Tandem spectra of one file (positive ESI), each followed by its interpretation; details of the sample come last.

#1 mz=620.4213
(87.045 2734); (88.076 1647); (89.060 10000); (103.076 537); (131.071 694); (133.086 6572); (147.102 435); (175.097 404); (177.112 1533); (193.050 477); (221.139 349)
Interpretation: C28H62NO13+; most likely C28H58O13 as [M+NH4]+. No structure assigned. Likely class: Organooxygen compounds. (p = 0.94). Elutes at 4.5 min.
Fragment ions: 87.045 = C4H7O2+; 89.060 = C4H9O2+; 103.076 = C5H11O2+; 131.071 = C6H11O3+; 133.086 = C6H13O3+; 147.102 = C7H15O3+; 175.097 = C8H15O4+; 177.112 = C8H17O4+; 193.050 = C10H9O4+

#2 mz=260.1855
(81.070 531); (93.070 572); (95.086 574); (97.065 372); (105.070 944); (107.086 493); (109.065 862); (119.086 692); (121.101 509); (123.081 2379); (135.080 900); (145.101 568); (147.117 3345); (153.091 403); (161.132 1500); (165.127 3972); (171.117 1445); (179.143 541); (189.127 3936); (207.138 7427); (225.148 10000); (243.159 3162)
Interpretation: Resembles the [M+NH4]+ spectrum of FA 13:1;O3 (m/z 278.1962); the precursor differs by -H2O. Ion formula C13H26NO4+. Treat the relationship as a lead only. Elutes at 4.5 min.
Fragment ions: 81.070 = C6H9+ (C7H17NO4 lost); 93.070 = C7H9+ (C6H17NO4 lost); 95.086 = C7H11+ (C6H15NO4 lost); 105.070 = C8H9+ (C5H17NO4 lost); 107.086 = C8H11+ (C5H15NO4 lost); 119.086 = C9H11+ (C4H15NO4 lost); 121.101 = C9H13+ (C4H13NO4 lost); 123.081 = C8H11O+ (C5H15NO3 lost); 135.080 = C9H11O+ (C4H15NO3 lost); 145.101 = C11H13+ (C2H13NO4 lost); 147.117 = C11H15+ (C2H11NO4 lost); 161.132 = C12H17+ (CH9NO4 lost); 165.127 = C11H17O+ (C2H9NO3 lost); 171.117 = C13H15+ (H11NO4 lost); 179.143 = C12H19O+ (CH7NO3 lost); 189.127 = C13H17O+ (H9NO3 lost); 207.138 = C13H19O2+ (2 H2O + NH3 lost); 225.148 = C13H21O3+ (H2O + NH3 lost); 243.159 = C13H23O4+ (NH3 lost)

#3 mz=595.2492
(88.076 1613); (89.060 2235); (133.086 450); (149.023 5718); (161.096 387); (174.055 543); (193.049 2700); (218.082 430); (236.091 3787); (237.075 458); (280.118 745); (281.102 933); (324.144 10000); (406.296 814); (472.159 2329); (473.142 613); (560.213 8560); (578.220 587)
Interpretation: The ion is C28H39N2O12+. This ion alone may not settle the call. (p = 0.91). Elutes at 4.5 min.
Fragment ions: 88.076 = C4H10NO+; 89.060 = C4H9O2+; 133.086 = C6H13O3+; 149.023 = C8H5O3+; 174.055 = C10H8NO2+; 193.049 = C10H9O4+; 218.082 = C12H12NO3+; 236.091 = C12H14NO4+; 237.075 = C12H13O5+; 280.118 = C14H18NO5+; 281.102 = C14H17O6+; 324.144 = C16H22NO6+; 472.159 = C21H28O12+•; 473.142 = C19H25N2O12+ (C9H14 lost); 560.213 = C28H34NO11+ (H2O + NH3 lost)

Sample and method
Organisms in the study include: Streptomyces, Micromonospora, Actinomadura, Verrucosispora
Acquired on: Q Exactive
Study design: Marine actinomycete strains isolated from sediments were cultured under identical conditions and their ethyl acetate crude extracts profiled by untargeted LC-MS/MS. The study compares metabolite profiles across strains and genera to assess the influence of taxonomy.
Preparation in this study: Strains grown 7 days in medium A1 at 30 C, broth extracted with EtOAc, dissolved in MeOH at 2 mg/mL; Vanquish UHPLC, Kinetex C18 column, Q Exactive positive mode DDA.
Extract: ethyl acetate
Material: bacterial culture crude extract
Method: Q Exactive, C18, positive mode
Strain: PTE-006
Medium: medium A1
Time: 7 days
Project: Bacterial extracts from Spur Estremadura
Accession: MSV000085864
